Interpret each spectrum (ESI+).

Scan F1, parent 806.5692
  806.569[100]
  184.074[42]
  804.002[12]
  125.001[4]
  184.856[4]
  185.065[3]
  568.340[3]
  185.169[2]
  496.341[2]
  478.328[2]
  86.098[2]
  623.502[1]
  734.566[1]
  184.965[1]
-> phosphatidylcholine; PC 38:6; C46H80NO8P; [M+H]+. Sum composition; the individual chains are not resolved. Retention time: 357 s.
Fragment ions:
  806.569 = precursor
  568.340 = C30H51NO7P+
  184.074 = C5H15NO4P+
  125.001 = C2H6O4P+

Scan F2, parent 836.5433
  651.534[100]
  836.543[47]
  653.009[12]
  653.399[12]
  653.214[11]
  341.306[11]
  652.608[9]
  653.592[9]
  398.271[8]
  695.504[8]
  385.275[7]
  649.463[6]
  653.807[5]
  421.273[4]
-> phosphatidylserine; PS 40:6; C46H78NO10P; [M+H]+. Sum composition; the individual chains are not resolved. Retention time: 350 s.
Fragment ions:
  836.543 = precursor
  695.504 = C40H72O7P+
  653.592 = C44H77O3+
  652.608 = C44H78NO2+
  649.463 = C38H66O6P+
  341.306 = C21H41O3+

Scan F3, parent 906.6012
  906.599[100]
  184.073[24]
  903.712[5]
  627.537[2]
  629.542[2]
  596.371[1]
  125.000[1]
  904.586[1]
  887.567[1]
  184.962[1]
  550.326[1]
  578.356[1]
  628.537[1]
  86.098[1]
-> Fragments are those of a phosphatidylcholine. Mass fits PC 46:12, C54H84NO8P, as [M+H]+. Retention time: 356 s.
Fragment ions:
  906.599 = precursor
  627.537 = C41H71O4+
  184.073 = C5H15NO4P+
  125.000 = C2H6O4P+

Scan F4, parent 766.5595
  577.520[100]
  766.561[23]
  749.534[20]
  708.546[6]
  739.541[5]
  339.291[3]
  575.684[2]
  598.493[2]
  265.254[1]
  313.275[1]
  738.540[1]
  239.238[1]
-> Fragments are those of a phosphatidylglycerol (or its isomer BMP). Mass fits PG 34:1, C40H77O10P, as [M+NH4]+. Retention time: 350 s.
Fragment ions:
  766.561 = precursor
  749.534 = C40H78O10P+ (NH3 lost)
  577.520 = C37H69O4+

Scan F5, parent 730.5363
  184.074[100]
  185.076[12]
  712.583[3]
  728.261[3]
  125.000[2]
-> PC 32:2, C40H76NO8P, [M+H]+; phosphatidylcholine by its class-specific fragments. Only the total of carbons and double bonds is known. Retention time: 352 s.
Fragment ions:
  184.074 = C5H15NO4P+

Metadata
Source: Mus musculus
Material: retinal tissue
Time: 1 year old
Sex: male
Method: QTOF positive mode
Genotype: ABCA1/ABCG1 double knockout, RPE specific (Tyrosinase Cre)
Project: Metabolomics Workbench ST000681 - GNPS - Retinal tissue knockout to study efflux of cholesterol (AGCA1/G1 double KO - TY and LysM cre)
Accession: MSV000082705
